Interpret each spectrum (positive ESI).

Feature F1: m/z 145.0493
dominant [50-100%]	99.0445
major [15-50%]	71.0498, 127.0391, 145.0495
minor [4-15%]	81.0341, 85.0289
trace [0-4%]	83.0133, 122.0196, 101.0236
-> Composition C6H9O4+; not identified further. Eluted at 35 s.
Peak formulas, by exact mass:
  m/z 145.0495 C6H9O4+ (precursor)
  m/z 127.0391 C6H7O3+ (loss of H2O)
  m/z 99.0445 C5H7O2+ (loss of CH2O2)
  m/z 85.0289 C4H5O2+ (loss of C2H4O2)
  m/z 81.0341 C5H5O+ (loss of CH2O2 + H2O)
  m/z 71.0498 C4H7O+ (loss of C2H2O3)

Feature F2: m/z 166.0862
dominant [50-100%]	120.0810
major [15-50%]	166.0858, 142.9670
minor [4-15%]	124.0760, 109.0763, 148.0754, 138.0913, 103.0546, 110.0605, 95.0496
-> Composition C9H12NO2+; not identified further. Eluted at 36 s.
Peak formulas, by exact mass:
  m/z 166.0858 C9H12NO2+ (precursor)
  m/z 148.0754 C9H10NO+ (loss of H2O)
  m/z 138.0913 C8H12NO+ (loss of CO)
  m/z 124.0760 C7H10NO+ (loss of C2H2O)
  m/z 120.0810 C8H10N+ (loss of CH2O2)
  m/z 110.0605 C6H8NO+ (loss of C3H4O)
  m/z 103.0546 C8H7+ (loss of CH5NO2)
  m/z 95.0496 C6H7O+ (loss of C3H5NO)

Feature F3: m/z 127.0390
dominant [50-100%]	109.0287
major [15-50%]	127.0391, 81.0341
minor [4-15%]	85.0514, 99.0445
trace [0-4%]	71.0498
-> Composition C6H7O3+; not identified further. Eluted at 37 s.
Peak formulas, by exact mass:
  m/z 127.0391 C6H7O3+ (precursor)
  m/z 109.0287 C6H5O2+ (loss of H2O)
  m/z 99.0445 C5H7O2+ (loss of CO)
  m/z 81.0341 C5H5O+ (loss of CH2O2)

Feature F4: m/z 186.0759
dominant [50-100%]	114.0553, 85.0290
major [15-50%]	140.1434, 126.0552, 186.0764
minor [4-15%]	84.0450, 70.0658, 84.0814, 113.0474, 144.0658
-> Composition C8H12NO4+; not identified further. Eluted at 37 s.
Peak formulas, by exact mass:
  m/z 186.0764 C8H12NO4+ (precursor)
  m/z 144.0658 C6H10NO3+ (loss of C2H2O)
  m/z 126.0552 C6H8NO2+ (loss of C2H4O2)
  m/z 114.0553 C5H8NO2+ (loss of C3H4O2)
  m/z 85.0290 C4H5O2+
  m/z 84.0814 C5H10N+
  m/z 84.0450 C4H6NO+
  m/z 70.0658 C4H8N+

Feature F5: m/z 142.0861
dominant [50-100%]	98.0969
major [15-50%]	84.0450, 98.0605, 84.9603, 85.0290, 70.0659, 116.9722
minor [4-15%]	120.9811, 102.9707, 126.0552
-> Composition C7H12NO2+; not identified further. Eluted at 38 s.
Peak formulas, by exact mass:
  m/z 126.0552 C6H8NO2+ (loss of CH4)
  m/z 98.0969 C6H12N+ (loss of CO2)
  m/z 98.0605 C5H8NO+ (loss of C2H4O)
  m/z 85.0290 C4H5O2+ (loss of C3H7N)
  m/z 84.0450 C4H6NO+ (loss of C3H6O)
  m/z 70.0659 C4H8N+ (loss of C3H4O2)

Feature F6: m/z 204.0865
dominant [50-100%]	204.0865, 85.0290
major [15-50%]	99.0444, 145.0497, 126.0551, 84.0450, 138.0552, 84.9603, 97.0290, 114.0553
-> Composition C8H14NO5+; not identified further. Eluted at 40 s.
Structure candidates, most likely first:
  CC1=NC2C(O1)OC(CO)C(O)C2O as [M+H]+: 0.15
  N-Acetyl-glucopyranosylamine, CC(=O)NC1OC(CO)C(O)C(O)C1O as [M+H-H2O]+: 0.05
  something else: 0.80
Peak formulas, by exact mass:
  m/z 204.0865 C8H14NO5+ (precursor)
  m/z 145.0497 C6H9O4+ (loss of C2H5NO)
  m/z 138.0552 C7H8NO2+ (loss of CH6O3)
  m/z 126.0551 C6H8NO2+ (loss of C2H6O3)
  m/z 114.0553 C5H8NO2+ (loss of C3H6O3)
  m/z 99.0444 C5H7O2+
  m/z 97.0290 C5H5O2+
  m/z 85.0290 C4H5O2+
  m/z 84.0450 C4H6NO+

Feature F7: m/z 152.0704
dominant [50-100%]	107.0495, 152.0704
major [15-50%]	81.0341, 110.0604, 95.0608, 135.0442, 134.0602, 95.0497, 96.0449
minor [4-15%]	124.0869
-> Composition C8H10NO2+; not identified further. Eluted at 42 s.
Peak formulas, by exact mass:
  m/z 152.0704 C8H10NO2+ (precursor)
  m/z 135.0442 C8H7O2+ (loss of NH3)
  m/z 134.0602 C8H8NO+ (loss of H2O)
  m/z 110.0604 C6H8NO+ (loss of C2H2O)
  m/z 107.0495 C7H7O+ (loss of CH3NO)
  m/z 96.0449 C5H6NO+ (loss of C3H4O)
  m/z 95.0497 C6H7O+ (loss of C2H3NO)
  m/z 81.0341 C5H5O+ (loss of C3H5NO)

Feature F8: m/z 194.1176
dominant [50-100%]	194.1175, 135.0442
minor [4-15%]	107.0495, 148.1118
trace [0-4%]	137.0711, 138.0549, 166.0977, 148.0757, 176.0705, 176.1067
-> Composition C11H16NO2+; not identified further. Eluted at 42 s.
Peak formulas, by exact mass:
  m/z 194.1175 C11H16NO2+ (precursor)
  m/z 148.1118 C10H14N+ (loss of CH2O2)
  m/z 135.0442 C8H7O2+ (loss of C3H9N)
  m/z 107.0495 C7H7O+ (loss of C4H9NO)

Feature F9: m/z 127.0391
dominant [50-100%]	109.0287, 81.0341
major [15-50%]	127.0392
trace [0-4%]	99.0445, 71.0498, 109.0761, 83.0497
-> Composition C6H7O3+; not identified further. Eluted at 93 s.
Peak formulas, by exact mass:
  m/z 127.0392 C6H7O3+ (precursor)
  m/z 109.0287 C6H5O2+ (loss of H2O)
  m/z 81.0341 C5H5O+ (loss of CH2O2)

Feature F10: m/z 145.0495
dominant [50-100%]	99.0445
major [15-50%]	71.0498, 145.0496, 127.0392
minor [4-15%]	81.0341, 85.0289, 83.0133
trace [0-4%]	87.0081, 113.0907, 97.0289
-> Composition C6H9O4+; not identified further. Eluted at 103 s.
Peak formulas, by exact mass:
  m/z 145.0496 C6H9O4+ (precursor)
  m/z 127.0392 C6H7O3+ (loss of H2O)
  m/z 99.0445 C5H7O2+ (loss of CH2O2)
  m/z 85.0289 C4H5O2+ (loss of C2H4O2)
  m/z 83.0133 C4H3O2+ (loss of C2H6O2)
  m/z 81.0341 C5H5O+ (loss of CH2O2 + H2O)
  m/z 71.0498 C4H7O+ (loss of C2H2O3)

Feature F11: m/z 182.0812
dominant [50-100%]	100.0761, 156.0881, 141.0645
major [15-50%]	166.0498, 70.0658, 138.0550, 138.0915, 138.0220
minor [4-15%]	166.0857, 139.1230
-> Composition C9H12NO3+; not identified further. Eluted at 111 s.
Peak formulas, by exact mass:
  m/z 166.0498 C8H8NO3+ (loss of CH4)
  m/z 138.0915 C8H12NO+ (loss of CO2)
  m/z 138.0550 C7H8NO2+ (loss of C2H4O)
  m/z 100.0761 C5H10NO+ (loss of C4H2O2)
  m/z 70.0658 C4H8N+

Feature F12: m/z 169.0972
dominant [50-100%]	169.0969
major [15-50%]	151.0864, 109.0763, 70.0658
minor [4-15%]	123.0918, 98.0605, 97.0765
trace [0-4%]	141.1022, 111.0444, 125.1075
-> Composition C8H13N2O2+; not identified further. Eluted at 135 s.
Peak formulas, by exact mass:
  m/z 169.0969 C8H13N2O2+ (precursor)
  m/z 151.0864 C8H11N2O+ (loss of H2O)
  m/z 141.1022 C7H13N2O+ (loss of CO)
  m/z 125.1075 C7H13N2+ (loss of CO2)
  m/z 123.0918 C7H11N2+ (loss of CH2O2)
  m/z 111.0444 C6H7O2+ (loss of C2H6N2)
  m/z 109.0763 C6H9N2+ (loss of C2H4O2)
  m/z 98.0605 C5H8NO+ (loss of C3H5NO)
  m/z 97.0765 C5H9N2+ (loss of C3H4O2)
  m/z 70.0658 C4H8N+ (loss of C4H5NO2)

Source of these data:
Species: Streptomyces cattleya
Acquired on: Q Exactive
Genotype: wild type
Extract: methanol
Medium: R5A
Title: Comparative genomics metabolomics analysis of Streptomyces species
